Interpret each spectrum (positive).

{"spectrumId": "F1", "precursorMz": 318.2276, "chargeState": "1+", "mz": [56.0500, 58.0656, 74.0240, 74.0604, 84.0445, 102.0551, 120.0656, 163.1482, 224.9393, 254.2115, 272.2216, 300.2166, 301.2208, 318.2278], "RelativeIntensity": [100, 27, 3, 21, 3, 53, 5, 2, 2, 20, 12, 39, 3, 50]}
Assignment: Level 3: related to the [M+H]+ ion of 3-hydroxylauroyl L-2-aminoadipic acid, CCCCCCCCCC(O)CC(=O)NC(CCCC(=O)O)C(=O)O, with -C2H2O (-42.0106 Da). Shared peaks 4, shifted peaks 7. That gives C16H31NO5 ([M+H]+). Treat the relationship as a lead only. Retention time: 4.0 min.
Assigned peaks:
- 56.0500: C3H6N+
- 74.0604: C3H8NO+
- 102.0551: C4H8NO2+
- 120.0656: C4H10NO3+
- 163.1482: C12H19+
- 254.2115: C15H28NO2+ (CH2O2 + H2O lost)
- 272.2216: C15H30NO3+ (CH2O2 lost)
- 300.2166: C16H30NO4+ (H2O lost)
- 318.2278: C16H32NO5+ precursor

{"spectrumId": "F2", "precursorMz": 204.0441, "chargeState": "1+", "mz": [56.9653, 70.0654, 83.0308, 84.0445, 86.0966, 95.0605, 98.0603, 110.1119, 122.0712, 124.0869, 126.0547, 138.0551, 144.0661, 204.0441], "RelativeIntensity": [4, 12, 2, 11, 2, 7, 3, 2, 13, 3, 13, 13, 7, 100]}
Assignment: Ion formula C6H10N3O3S+; adduct and structure open. This ion alone may not settle the call. Retention time: 2.4 min.
Assigned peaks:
- 70.0654: C4H8N+
- 84.0445: C4H6NO+
- 95.0605: C5H7N2+
- 98.0603: C5H8NO+
- 122.0712: C6H8N3+ (H2O3S lost)
- 124.0869: C6H10N3+ (SO3 lost)
- 126.0547: C6H8NO2+ (H2N2OS lost)
- 144.0661: C6H10NO3+ (N2S lost)
- 204.0441: C6H10N3O3S+ precursor

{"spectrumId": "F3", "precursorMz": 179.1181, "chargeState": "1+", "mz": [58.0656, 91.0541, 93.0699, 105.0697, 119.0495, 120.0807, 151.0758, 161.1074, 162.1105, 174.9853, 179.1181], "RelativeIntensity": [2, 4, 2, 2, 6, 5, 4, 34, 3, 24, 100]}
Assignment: Ion formula C10H15N2O+; adduct and structure open. Retention time: 1.4 min.
Assigned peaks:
- 58.0656: C3H8N+
- 91.0541: C7H7+ (C3H8N2O lost)
- 93.0699: C7H9+ (C3H6N2O lost)
- 105.0697: C8H9+ (C2H6N2O lost)
- 119.0495: C8H7O+ (C2H8N2 lost)
- 120.0807: C8H10N+ (C2H5NO lost)
- 161.1074: C10H13N2+ (H2O lost)
- 179.1181: C10H15N2O+ precursor

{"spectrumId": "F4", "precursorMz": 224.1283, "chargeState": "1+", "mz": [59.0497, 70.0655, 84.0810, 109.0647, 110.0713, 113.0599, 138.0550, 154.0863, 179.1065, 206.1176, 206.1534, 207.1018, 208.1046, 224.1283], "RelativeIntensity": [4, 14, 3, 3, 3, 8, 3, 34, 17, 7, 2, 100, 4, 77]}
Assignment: Ion formula C12H18NO3+; adduct and structure open. Retention time: 2.4 min.
Assigned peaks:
- 70.0655: C4H8N+
- 113.0599: C6H9O2+
- 154.0863: C8H12NO2+ (C4H6O lost)
- 179.1065: C11H15O2+ (CH3NO lost)
- 206.1176: C12H16NO2+ (H2O lost)
- 207.1018: C12H15O3+ (NH3 lost)
- 224.1283: C12H18NO3+ precursor

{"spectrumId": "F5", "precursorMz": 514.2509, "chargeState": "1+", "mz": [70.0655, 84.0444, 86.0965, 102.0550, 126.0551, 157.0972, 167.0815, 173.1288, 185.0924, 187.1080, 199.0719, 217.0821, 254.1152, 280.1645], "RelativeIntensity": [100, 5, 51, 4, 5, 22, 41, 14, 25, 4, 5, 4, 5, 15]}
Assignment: Likely formula C22H35N5O9 ([M+H]+, ion C22H36N5O9+). Likely class: Carboxylic acids and derivatives. Retention time: 2.9 min.
Assigned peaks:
- 70.0655: C4H8N+
- 84.0444: C4H6NO+
- 86.0965: C5H12N+
- 102.0550: C4H8NO2+
- 126.0551: C6H8NO2+
- 157.0972: C7H13N2O2+
- 167.0815: C8H11N2O2+
- 173.1288: C8H17N2O2+
- 185.0924: C8H13N2O3+
- 187.1080: C8H15N2O3+
- 199.0719: C8H11N2O4+

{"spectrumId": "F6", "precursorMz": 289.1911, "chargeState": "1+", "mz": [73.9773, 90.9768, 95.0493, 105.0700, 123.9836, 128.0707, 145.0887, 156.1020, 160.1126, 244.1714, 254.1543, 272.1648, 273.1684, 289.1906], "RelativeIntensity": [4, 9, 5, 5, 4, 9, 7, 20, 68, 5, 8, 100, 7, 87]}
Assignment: Ion formula C17H25N2O2+; adduct and structure open. Retention time: 3.1 min.
Assigned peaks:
- 95.0493: C6H7O+
- 105.0700: C8H9+
- 128.0707: C6H10NO2+
- 156.1020: C8H14NO2+
- 160.1126: C11H14N+
- 254.1543: C17H20NO+ (H2O + NH3 lost)
- 272.1648: C17H22NO2+ (NH3 lost)
- 289.1906: C17H25N2O2+ precursor

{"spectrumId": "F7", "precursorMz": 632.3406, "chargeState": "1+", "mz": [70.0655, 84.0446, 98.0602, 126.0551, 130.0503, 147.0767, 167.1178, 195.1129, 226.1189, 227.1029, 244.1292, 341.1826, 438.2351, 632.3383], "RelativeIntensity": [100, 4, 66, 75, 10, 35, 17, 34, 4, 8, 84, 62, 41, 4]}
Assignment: Likely formula C30H45N7O8 ([M+H]+, ion C30H46N7O8+). Likely class: Polypeptides. Retention time: 0.6 min.
Ranked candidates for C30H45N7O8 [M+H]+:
- NC(=O)CCC(NC(=O)C1CCCN1C(=O)C1CCCN1C(=O)C1CCCN1C(=O)C1CCCN1C(=O)C1CCCN1)C(=O)O (in silico), p=19%
- other, p=81%
Assigned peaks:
- 70.0655: C4H8N+
- 84.0446: C4H6NO+
- 98.0602: C5H8NO+
- 126.0551: C6H8NO2+
- 130.0503: C5H8NO3+
- 147.0767: C5H11N2O3+
- 167.1178: C9H15N2O+
- 195.1129: C10H15N2O2+
- 227.1029: C10H15N2O4+
- 244.1292: C10H18N3O4+
- 341.1826: C15H25N4O5+
- 438.2351: C20H32N5O6+
- 632.3383: C30H46N7O8+ precursor

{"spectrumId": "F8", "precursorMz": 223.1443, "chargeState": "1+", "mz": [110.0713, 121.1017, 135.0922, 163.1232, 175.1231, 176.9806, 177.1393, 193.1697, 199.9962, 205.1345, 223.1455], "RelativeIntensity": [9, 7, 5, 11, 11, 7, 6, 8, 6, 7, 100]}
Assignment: Ion formula C12H19N2O2+; adduct and structure open. Retention time: 3.2 min.
Assigned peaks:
- 121.1017: C9H13+
- 135.0922: C8H11N2+ (C4H8O2 lost)
- 163.1232: C10H15N2+ (C2H4O2 lost)
- 175.1231: C11H15N2+ (CH4O2 lost)
- 177.1393: C11H17N2+ (CH2O2 lost)
- 205.1345: C12H17N2O+ (H2O lost)
- 223.1455: C12H19N2O2+ precursor

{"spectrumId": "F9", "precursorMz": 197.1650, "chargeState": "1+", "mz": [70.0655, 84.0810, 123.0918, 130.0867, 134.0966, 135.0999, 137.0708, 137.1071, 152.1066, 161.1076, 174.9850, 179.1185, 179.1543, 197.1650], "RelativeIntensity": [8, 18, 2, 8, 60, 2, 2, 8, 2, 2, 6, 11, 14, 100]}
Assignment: Ion formula C11H21N2O+; adduct and structure open. Retention time: 1.4 min.
Assigned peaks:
- 70.0655: C4H8N+
- 84.0810: C5H10N+
- 134.0966: C9H12N+ (C2H9NO lost)
- 137.1071: C8H13N2+ (C3H8O lost)
- 179.1543: C11H19N2+ (H2O lost)
- 197.1650: C11H21N2O+ precursor

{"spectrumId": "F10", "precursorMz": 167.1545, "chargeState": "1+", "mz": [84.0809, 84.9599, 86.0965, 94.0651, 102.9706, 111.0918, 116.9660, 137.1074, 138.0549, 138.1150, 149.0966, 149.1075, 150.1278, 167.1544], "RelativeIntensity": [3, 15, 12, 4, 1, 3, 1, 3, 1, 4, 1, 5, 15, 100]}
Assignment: Ion formula C10H19N2+; adduct and structure open. Retention time: 2.3 min.
Assigned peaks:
- 84.0809: C5H10N+ (C5H9N lost)
- 86.0965: C5H12N+ (C5H7N lost)
- 94.0651: C6H8N+ (C4H11N lost)
- 111.0918: C6H11N2+ (C4H8 lost)
- 137.1074: C8H13N2+ (C2H6 lost)
- 150.1278: C10H16N+ (NH3 lost)
- 167.1544: C10H19N2+ precursor

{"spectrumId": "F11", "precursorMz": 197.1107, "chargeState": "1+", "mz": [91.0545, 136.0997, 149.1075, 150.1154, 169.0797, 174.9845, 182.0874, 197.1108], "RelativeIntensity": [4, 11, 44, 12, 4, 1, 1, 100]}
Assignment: Best formula C10H16N2S as [M+H]+; not identified further. Retention time: 3.6 min.
Assigned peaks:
- 91.0545: C7H7+
- 136.0997: C8H12N2+•
- 149.1075: C9H13N2+ (CH4S lost)
- 150.1154: C9H14N2+•
- 169.0797: C8H13N2S+ (C2H4 lost)
- 197.1108: C10H17N2S+ precursor

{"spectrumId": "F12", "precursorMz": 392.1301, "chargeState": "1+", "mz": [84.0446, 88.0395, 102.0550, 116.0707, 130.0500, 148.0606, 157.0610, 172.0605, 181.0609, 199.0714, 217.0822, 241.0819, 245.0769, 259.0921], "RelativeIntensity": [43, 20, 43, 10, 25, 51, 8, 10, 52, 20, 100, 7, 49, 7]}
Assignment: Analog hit: spaglumic acid | CC(O)=NC(CC(=O)O)C(O)=NC(CCC(=O)O)C(=O)O | [M+H]+ | delta +87.0320 | +C3H5NO2. 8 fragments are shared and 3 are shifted. Formula C14H21N3O10, [M+H]+. Treat the relationship as a lead only. Retention time: 2.7 min.
Assigned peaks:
- 84.0446: C4H6NO+
- 88.0395: C3H6NO2+
- 102.0550: C4H8NO2+
- 130.0500: C5H8NO3+
- 148.0606: C5H10NO4+
- 157.0610: C6H9N2O3+
- 199.0714: C8H11N2O4+
- 217.0822: C8H13N2O5+
- 241.0819: C10H13N2O5+
- 245.0769: C9H13N2O6+

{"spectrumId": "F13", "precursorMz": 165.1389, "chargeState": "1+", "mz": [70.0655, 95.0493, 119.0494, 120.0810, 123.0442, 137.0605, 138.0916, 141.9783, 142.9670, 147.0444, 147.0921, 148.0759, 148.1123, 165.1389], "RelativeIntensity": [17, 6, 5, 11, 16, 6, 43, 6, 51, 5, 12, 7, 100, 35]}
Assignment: Ion formula C10H17N2+; adduct and structure open. Retention time: 1.2 min.
Assigned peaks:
- 70.0655: C4H8N+ (C6H9N lost)
- 120.0810: C8H10N+ (C2H7N lost)
- 148.1123: C10H14N+ (NH3 lost)
- 165.1389: C10H17N2+ precursor

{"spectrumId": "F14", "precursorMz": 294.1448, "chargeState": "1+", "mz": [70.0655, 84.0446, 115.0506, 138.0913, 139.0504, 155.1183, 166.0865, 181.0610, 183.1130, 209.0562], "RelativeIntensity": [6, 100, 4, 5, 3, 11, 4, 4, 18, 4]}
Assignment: Ion formula C14H20N3O4+; adduct and structure open. Retention time: 2.1 min.
Assigned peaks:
- 70.0655: C4H8N+
- 84.0446: C4H6NO+
- 138.0913: C8H12NO+
- 155.1183: C8H15N2O+
- 181.0610: C8H9N2O3+
- 183.1130: C9H15N2O2+
- 209.0562: C9H9N2O4+ (C5H11N lost)

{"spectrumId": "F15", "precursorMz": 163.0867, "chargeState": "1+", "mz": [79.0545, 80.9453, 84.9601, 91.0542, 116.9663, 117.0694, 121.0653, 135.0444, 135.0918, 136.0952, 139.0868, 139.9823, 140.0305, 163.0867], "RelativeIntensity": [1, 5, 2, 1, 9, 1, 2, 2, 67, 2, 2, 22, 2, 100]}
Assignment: Ion formula C9H11N2O+; adduct and structure open. Retention time: 2.2 min.
Assigned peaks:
- 135.0918: C8H11N2+ (CO lost)
- 163.0867: C9H11N2O+ precursor

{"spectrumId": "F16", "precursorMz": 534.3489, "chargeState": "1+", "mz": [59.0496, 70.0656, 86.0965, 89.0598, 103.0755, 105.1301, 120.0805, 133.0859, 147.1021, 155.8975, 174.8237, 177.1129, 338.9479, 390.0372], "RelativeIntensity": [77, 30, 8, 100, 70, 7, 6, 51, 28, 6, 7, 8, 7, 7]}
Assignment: Ion formula C23H52NO12+; adduct and structure open. Likely class: Organooxygen compounds. Retention time: 3.2 min.
Assigned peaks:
- 59.0496: C3H7O+
- 89.0598: C4H9O2+
- 103.0755: C5H11O2+
- 133.0859: C6H13O3+
- 147.1021: C7H15O3+
- 177.1129: C8H17O4+

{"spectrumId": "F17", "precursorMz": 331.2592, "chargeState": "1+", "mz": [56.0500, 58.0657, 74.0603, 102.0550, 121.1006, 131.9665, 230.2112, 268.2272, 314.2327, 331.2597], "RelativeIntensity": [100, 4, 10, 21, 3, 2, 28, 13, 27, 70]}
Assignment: Likely formula C17H34N2O4 ([M+H]+, ion C17H35N2O4+). Likely class: Carboxylic acids and derivatives. Retention time: 3.8 min.
Assigned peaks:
- 56.0500: C3H6N+
- 74.0603: C3H8NO+
- 102.0550: C4H8NO2+
- 230.2112: C13H28NO2+
- 268.2272: C16H30NO2+ (CH5NO2 lost)
- 314.2327: C17H32NO4+ (NH3 lost)
- 331.2597: C17H35N2O4+ precursor

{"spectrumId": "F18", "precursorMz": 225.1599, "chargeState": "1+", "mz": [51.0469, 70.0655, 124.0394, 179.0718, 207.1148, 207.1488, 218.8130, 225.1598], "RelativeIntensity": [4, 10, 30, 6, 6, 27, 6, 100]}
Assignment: Ion formula C12H21N2O2+; adduct and structure open. Retention time: 1.8 min.
Assigned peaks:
- 70.0655: C4H8N+
- 124.0394: C6H6NO2+
- 207.1488: C12H19N2O+ (H2O lost)
- 225.1598: C12H21N2O2+ precursor

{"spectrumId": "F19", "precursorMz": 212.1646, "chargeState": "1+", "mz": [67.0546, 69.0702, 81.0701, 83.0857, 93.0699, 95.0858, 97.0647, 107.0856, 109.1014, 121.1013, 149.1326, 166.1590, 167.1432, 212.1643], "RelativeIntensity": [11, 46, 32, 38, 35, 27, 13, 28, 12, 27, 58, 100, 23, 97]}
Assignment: Level 3: related to the [M+H-H2O]+ ion of Dodecanedioic acid, O=C(O)CCCCCCCCCCC(=O)O, with +HN -O (-0.9840 Da). 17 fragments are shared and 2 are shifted. That gives C12H22NO2+. The scaffold is a hypothesis. Retention time: 3.9 min.
Assigned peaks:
- 67.0546: C5H7+
- 69.0702: C5H9+
- 81.0701: C6H9+
- 83.0857: C6H11+
- 93.0699: C7H9+
- 95.0858: C7H11+
- 97.0647: C6H9O+
- 107.0856: C8H11+
- 109.1014: C8H13+
- 121.1013: C9H13+ (C3H9NO2 lost)
- 149.1326: C11H17+ (CH5NO2 lost)
- 166.1590: C11H20N+ (CH2O2 lost)
- 167.1432: C11H19O+ (CH3NO lost)
- 212.1643: C12H22NO2+ precursor

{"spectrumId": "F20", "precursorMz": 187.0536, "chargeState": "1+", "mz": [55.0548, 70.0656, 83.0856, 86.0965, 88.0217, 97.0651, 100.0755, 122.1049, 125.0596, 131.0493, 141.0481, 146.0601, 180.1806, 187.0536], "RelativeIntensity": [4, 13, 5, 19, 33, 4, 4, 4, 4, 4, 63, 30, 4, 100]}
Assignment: Likely formula C7H10N2O2S ([M+H]+, ion C7H11N2O2S+). Retention time: 1.0 min.
Assigned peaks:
- 55.0548: C4H7+
- 70.0656: C4H8N+
- 83.0856: C6H11+
- 88.0217: C3H6NS+ (C4H5NO2 lost)
- 97.0651: C6H9O+ (CH2N2OS lost)
- 100.0755: C5H10NO+ (C2HNOS lost)
- 125.0596: C7H9O2+ (H2N2S lost)
- 141.0481: C6H9N2S+ (CH2O2 lost)
- 187.0536: C7H11N2O2S+ precursor

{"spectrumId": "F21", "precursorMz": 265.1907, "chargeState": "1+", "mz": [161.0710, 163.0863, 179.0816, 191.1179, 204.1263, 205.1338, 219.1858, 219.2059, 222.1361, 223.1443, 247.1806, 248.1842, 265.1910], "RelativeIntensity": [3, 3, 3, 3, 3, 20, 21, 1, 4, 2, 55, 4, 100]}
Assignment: Ion formula C15H25N2O2+; adduct and structure open. Retention time: 3.6 min.
Assigned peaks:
- 163.0863: C9H11N2O+
- 179.0816: C9H11N2O2+ (C6H14 lost)
- 191.1179: C11H15N2O+ (C4H10O lost)
- 205.1338: C12H17N2O+ (C3H8O lost)
- 219.1858: C14H23N2+ (CH2O2 lost)
- 223.1443: C12H19N2O2+ (C3H6 lost)
- 247.1806: C15H23N2O+ (H2O lost)
- 265.1910: C15H25N2O2+ precursor

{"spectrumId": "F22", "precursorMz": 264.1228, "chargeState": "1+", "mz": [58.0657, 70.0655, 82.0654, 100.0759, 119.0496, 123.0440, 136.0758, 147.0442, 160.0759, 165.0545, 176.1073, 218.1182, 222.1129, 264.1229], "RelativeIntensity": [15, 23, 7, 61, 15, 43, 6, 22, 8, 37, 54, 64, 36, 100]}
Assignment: Likely formula C14H17NO4 ([M+H]+, ion C14H18NO4+). Likely class: Carboxylic acids and derivatives. Retention time: 3.2 min.
Ranked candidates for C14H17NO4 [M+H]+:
- CC(=O)C=C(C)NC(Cc1ccc(O)cc1)C(=O)O (in silico), p=11%
- other, p=89%
Assigned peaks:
- 58.0657: C3H8N+
- 70.0655: C4H8N+
- 82.0654: C5H8N+
- 100.0759: C5H10NO+
- 119.0496: C8H7O+
- 123.0440: C7H7O2+
- 136.0758: C8H10NO+
- 147.0442: C9H7O2+
- 160.0759: C10H10NO+
- 165.0545: C9H9O3+ (C5H9NO lost)
- 176.1073: C11H14NO+ (C3H4O3 lost)
- 218.1182: C13H16NO2+ (CH2O2 lost)
- 222.1129: C12H16NO3+ (C2H2O lost)
- 264.1229: C14H18NO4+ precursor

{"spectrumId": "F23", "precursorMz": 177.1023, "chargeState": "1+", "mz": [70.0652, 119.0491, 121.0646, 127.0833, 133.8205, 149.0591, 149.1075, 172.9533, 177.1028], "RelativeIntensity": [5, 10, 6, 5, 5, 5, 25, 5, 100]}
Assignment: Likely formula C10H12N2O ([M+H]+, ion C10H13N2O+). Retention time: 2.1 min.
Assigned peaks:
- 70.0652: C4H8N+
- 119.0491: C8H7O+ (C2H6N2 lost)
- 121.0646: C8H9O+ (C2H4N2 lost)
- 149.1075: C9H13N2+ (CO lost)
- 177.1028: C10H13N2O+ precursor

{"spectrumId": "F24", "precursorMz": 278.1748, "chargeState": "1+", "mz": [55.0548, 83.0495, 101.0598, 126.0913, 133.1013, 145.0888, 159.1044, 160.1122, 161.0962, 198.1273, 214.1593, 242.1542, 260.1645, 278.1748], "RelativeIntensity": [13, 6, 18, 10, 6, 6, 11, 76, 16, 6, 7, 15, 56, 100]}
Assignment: Likely formula C16H23NO3 ([M+H]+, ion C16H24NO3+). Likely class: Organooxygen compounds. Retention time: 3.3 min.
Assigned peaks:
- 55.0548: C4H7+
- 83.0495: C5H7O+
- 101.0598: C5H9O2+
- 126.0913: C7H12NO+
- 133.1013: C10H13+
- 159.1044: C11H13N+•
- 160.1122: C11H14N+
- 161.0962: C11H13O+
- 198.1273: C14H16N+ (C2H8O3 lost)
- 214.1593: C15H20N+ (CH2O2 + H2O lost)
- 242.1542: C16H20NO+ (2 H2O lost)
- 260.1645: C16H22NO2+ (H2O lost)
- 278.1748: C16H24NO3+ precursor

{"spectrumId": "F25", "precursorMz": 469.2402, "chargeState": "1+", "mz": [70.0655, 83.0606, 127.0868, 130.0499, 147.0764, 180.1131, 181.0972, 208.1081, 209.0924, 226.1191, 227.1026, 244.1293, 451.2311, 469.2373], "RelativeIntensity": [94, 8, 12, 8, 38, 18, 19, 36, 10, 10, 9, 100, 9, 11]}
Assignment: Likely formula C20H32N6O7 ([M+H]+, ion C20H33N6O7+). Likely class: Polypeptides. Retention time: 0.4 min.
Ranked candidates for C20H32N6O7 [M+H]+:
- NC(=O)CCC(N)C(=O)N1CCCC1C(=O)N1CCCC1C(=O)NC(CCC(N)=O)C(=O)O (in silico), p=22%
- other, p=78%
Assigned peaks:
- 70.0655: C4H8N+
- 83.0606: C4H7N2+
- 127.0868: C6H11N2O+
- 130.0499: C5H8NO3+
- 147.0764: C5H11N2O3+
- 180.1131: C9H14N3O+
- 181.0972: C9H13N2O2+
- 208.1081: C10H14N3O2+
- 209.0924: C10H13N2O3+
- 226.1191: C10H16N3O3+
- 227.1026: C10H15N2O4+
- 244.1293: C10H18N3O4+
- 451.2311: C20H31N6O6+ (H2O lost)
- 469.2373: C20H33N6O7+ precursor

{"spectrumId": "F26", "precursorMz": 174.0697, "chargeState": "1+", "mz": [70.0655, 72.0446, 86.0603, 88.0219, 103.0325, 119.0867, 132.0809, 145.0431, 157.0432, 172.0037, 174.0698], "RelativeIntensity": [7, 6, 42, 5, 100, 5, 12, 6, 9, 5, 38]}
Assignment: Precursor ion composition C6H12N3OS+; no structure assigned. Retention time: 1.7 min.
Assigned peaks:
- 70.0655: C4H8N+
- 72.0446: C3H6NO+
- 86.0603: C4H8NO+ (C2H4N2S lost)
- 88.0219: C3H6NS+ (C3H6N2O lost)
- 103.0325: C3H7N2S+ (C3H5NO lost)
- 145.0431: C5H9N2OS+ (CH3N lost)
- 157.0432: C6H9N2OS+ (NH3 lost)
- 174.0698: C6H12N3OS+ precursor

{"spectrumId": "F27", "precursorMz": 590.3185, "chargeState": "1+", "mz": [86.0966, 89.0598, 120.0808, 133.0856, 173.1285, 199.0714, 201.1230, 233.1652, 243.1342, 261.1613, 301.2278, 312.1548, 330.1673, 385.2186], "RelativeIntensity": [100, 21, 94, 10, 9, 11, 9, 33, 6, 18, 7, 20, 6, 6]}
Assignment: Likely formula C29H43N5O8 ([M+H]+, ion C29H44N5O8+). Likely class: Carboxylic acids and derivatives. Retention time: 3.8 min.
Assigned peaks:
- 86.0966: C5H12N+
- 120.0808: C8H10N+
- 173.1285: C8H17N2O2+
- 199.0714: C8H11N2O4+
- 201.1230: C9H17N2O3+
- 233.1652: C14H21N2O+
- 243.1342: C11H19N2O4+
- 301.2278: C19H29N2O+
- 312.1548: C14H22N3O5+

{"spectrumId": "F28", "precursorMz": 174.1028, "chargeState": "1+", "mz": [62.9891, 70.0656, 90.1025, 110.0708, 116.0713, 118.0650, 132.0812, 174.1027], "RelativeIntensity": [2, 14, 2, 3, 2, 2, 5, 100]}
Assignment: Likely formula C10H11N3 ([M+H]+, ion C10H12N3+). Retention time: 1.1 min.
Ranked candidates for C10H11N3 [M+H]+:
- CNC(C)=C1C=NC2C#CC=CN12, p=42%
- 5-methyl-2-pyridin-3-yl-4,5-dihydropyrimidine, CC1C=NC(c2cccnc2)=NC1, p=12%
- 2-(1-azabicyclo[3.2.1]octan-4-ylidene)propanedinitrile, N#CC(C#N)=C1CCN2CCC1C2, p=8%
- 3-(1,5-dimethylimidazol-2-yl)pyridine, Cc1cnc(-c2cccnc2)n1C, p=3%
- other, p=35%
Assigned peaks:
- 70.0656: C4H8N+
- 110.0708: C5H8N3+ (C5H4 lost)
- 118.0650: C8H8N+ (C2H4N2 lost)
- 132.0812: C9H10N+ (CH2N2 lost)
- 174.1027: C10H12N3+ precursor

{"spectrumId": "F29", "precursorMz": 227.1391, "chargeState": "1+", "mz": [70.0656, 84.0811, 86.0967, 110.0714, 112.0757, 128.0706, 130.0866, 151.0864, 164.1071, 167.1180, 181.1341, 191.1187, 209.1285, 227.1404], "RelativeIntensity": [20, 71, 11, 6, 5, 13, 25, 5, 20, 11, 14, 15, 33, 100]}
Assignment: Likely formula C11H18N2O3 ([M+H]+, ion C11H19N2O3+). Likely class: Carboxylic acids and derivatives. Retention time: 0.7 min.
Ranked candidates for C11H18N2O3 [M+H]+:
- N6-(1-Methylcycloprop-2-enecarboxamido)lysine (CpK), CC1(C(=O)NCCCCC(N)C(=O)O)C=C1, p=13%
- 6-amino-2-(pent-4-ynoylamino)hexanoic acid, C#CCCC(=O)NC(CCCCN)C(=O)O (in silico), p=5%
- 2-amino-6-(pent-4-ynoylamino)hexanoic acid, C#CCCC(=O)NCCCCC(N)C(=O)O, p=4%
- other, p=78%
Assigned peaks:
- 70.0656: C4H8N+
- 84.0811: C5H10N+
- 86.0967: C5H12N+
- 112.0757: C6H10NO+
- 128.0706: C6H10NO2+ (C5H9NO lost)
- 130.0866: C6H12NO2+ (C5H7NO lost)
- 151.0864: C8H11N2O+ (C3H8O2 lost)
- 164.1071: C10H14NO+ (CH5NO2 lost)
- 167.1180: C9H15N2O+ (C2H4O2 lost)
- 181.1341: C10H17N2O+ (CH2O2 lost)
- 191.1187: C11H15N2O+ (2 H2O lost)
- 209.1285: C11H17N2O2+ (H2O lost)
- 227.1404: C11H19N2O3+ precursor

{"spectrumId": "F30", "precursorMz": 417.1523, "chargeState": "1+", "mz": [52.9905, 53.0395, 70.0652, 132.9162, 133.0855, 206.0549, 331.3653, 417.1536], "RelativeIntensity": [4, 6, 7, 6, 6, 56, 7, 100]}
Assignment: Unassigned. Retention time: 3.8 min.

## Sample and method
Organism or sample type: Homo sapiens
Mass spectrometer: Q Exactive
Preparation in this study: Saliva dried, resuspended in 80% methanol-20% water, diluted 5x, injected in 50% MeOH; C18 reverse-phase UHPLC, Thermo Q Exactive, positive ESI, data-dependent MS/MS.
Run details: material: saliva; extract: 80% methanol; time: 12:00 h
Title: SEED - Saliva Dataset
